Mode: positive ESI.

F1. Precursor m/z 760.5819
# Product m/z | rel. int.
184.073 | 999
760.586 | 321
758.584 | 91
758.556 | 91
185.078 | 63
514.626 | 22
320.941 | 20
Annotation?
[M+H]+ of PC 34:1, C42H82NO8P (rule-based lipid annotation). RT = 501 s

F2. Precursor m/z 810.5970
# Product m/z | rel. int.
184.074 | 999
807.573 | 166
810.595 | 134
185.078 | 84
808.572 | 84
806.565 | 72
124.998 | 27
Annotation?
Fragments are those of a phosphatidylcholine. Mass fits PC 38:4, C46H84NO8P, as [M+H]+. RT = 516 s

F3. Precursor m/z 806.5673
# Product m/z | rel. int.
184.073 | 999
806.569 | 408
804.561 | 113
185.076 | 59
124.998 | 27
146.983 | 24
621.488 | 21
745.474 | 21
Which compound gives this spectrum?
Ion C46H81NO8P+, likely [M+H]+ of C46H80NO8P; structure open. Class: Glycerophospholipids. RT = 529 s

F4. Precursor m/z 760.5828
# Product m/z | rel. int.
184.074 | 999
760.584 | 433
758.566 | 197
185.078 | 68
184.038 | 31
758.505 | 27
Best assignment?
phosphatidylcholine; PC 34:1; C42H82NO8P; [M+H]+. Only the total of carbons and double bonds is known. RT = 533 s

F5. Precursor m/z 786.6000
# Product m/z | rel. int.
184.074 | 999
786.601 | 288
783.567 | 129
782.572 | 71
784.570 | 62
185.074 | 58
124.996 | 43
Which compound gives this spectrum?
PC 36:2, C44H84NO8P, [M+H]+; phosphatidylcholine by its class-specific fragments. Sum composition; the individual chains are not resolved. RT = 539 s

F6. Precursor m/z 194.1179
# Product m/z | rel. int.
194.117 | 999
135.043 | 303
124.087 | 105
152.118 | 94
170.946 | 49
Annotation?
Composition C11H16NO2+; not identified further. RT = 539 s

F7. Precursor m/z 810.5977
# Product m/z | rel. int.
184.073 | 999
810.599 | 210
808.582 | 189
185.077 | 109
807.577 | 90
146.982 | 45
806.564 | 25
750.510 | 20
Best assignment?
Ion C46H85NO8P+, likely [M+H]+ of C46H84NO8P; structure open. Class: Glycerophospholipids. RT = 546 s

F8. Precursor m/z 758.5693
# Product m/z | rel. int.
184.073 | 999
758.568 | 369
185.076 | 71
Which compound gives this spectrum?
Ion C42H81NO8P+, likely [M+H]+ of C42H80NO8P; structure open. Class: Glycerophospholipids. RT = 547 s

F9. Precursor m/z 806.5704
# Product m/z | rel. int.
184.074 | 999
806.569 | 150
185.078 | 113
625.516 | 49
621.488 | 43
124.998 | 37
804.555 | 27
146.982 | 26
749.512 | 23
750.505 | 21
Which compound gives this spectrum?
Ion C46H81NO8P+, likely [M+H]+ of C46H80NO8P; structure open. Class: Glycerophospholipids. RT = 552 s

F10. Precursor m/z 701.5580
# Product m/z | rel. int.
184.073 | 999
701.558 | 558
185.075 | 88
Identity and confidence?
Fragments are those of a sphingomyelin. Mass fits SM 34:2;O2, C39H77N2O6P, as [M+H]+. Sum composition; the individual chains are not resolved. RT = 563 s

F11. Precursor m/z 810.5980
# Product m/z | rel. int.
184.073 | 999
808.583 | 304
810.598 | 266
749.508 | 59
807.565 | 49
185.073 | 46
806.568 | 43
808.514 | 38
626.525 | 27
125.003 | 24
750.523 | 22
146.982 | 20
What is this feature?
Ion C46H85NO8P+, likely [M+H]+ of C46H84NO8P; structure open. Class: Glycerophospholipids. RT = 569 s

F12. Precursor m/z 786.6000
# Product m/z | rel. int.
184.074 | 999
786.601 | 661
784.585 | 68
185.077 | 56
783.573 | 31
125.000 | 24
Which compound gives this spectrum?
PC 36:2, C44H84NO8P, [M+H]+; phosphatidylcholine by its class-specific fragments. RT = 606 s

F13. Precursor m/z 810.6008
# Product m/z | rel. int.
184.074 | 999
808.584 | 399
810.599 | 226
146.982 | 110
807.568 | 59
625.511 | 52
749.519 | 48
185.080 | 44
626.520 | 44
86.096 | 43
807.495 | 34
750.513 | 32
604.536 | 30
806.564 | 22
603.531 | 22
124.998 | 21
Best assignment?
Fragment formulas: 625.511 C34H74O7P+, 184.074 C12H10NO+, 86.096 C5H12N+. Ion C46H85NO8P+, likely [M+H]+ of C46H84NO8P; structure open. Class: Glycerophospholipids. RT = 619 s

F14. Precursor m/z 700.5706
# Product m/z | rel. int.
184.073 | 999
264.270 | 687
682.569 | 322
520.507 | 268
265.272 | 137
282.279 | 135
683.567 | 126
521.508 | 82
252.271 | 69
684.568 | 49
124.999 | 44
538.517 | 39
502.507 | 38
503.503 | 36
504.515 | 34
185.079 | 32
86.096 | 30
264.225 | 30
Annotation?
Fragment formulas: 520.507 C34H66NO2+, 282.279 C18H36NO+. HexCer 18:1;O2/16:0, C40H77NO8, [M+H]+; hexosylceramide by its class-specific fragments. RT = 646 s

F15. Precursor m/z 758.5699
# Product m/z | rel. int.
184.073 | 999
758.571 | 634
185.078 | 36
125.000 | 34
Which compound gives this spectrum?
PC 34:2, C42H80NO8P, [M+H]+; phosphatidylcholine by its class-specific fragments. Only the total of carbons and double bonds is known. RT = 647 s

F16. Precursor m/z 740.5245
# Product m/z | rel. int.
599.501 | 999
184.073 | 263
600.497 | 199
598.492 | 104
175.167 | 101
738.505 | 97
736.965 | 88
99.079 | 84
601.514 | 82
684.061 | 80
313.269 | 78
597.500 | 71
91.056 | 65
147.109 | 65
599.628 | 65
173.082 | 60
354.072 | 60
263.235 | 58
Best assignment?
Assigned ions: 599.501 C39H67O4+, 184.073 C5H15NO4P+. Composition C41H75NO8P+; not identified further. Class: Glycerophospholipids. RT = 650 s

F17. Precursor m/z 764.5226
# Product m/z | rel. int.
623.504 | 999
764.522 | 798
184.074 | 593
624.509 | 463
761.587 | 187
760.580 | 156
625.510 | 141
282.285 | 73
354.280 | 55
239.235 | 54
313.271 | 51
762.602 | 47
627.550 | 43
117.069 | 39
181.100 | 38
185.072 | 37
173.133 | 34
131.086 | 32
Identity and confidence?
Main product ions: 623.504 C41H67O4+, 354.280 C24H36NO+, 313.271 C19H37O3+, 239.235 C16H31O+. Composition C43H75NO8P+; not identified further. Class: Glycerophospholipids. RT = 659 s

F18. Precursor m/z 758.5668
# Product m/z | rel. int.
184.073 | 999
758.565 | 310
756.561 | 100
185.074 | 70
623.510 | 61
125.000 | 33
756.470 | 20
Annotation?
phosphatidylcholine; PC 34:2; C42H80NO8P; [M+H]+. Only the total of carbons and double bonds is known. RT = 677 s

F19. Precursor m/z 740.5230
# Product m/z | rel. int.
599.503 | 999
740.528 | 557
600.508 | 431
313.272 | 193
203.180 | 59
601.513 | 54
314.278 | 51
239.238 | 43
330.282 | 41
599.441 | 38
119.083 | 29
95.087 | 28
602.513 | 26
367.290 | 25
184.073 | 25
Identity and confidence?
[M+H]+ of PE 36:4, C41H74NO8P (rule-based lipid annotation). RT = 684 s

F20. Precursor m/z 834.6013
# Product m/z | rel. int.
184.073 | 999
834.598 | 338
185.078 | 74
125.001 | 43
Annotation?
Fragments are those of a phosphatidylcholine. Mass fits PC 40:6, C48H84NO8P, as [M+H]+. RT = 684 s

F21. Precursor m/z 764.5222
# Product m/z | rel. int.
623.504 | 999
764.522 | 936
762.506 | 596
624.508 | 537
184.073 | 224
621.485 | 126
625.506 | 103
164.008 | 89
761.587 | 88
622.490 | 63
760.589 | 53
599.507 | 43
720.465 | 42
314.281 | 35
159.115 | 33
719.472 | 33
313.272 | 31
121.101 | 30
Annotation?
Composition C43H75NO8P+; not identified further. Class: Glycerophospholipids. RT = 686 s

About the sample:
Organism: Mus musculus
Mass spectrometer: Bruker impact HD (Q-TOF)
Sample: time: embryonic day 15.5
Dataset: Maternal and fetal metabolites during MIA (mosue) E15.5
Tags: pregnancy, microbiome, fetomaternal, E15.5
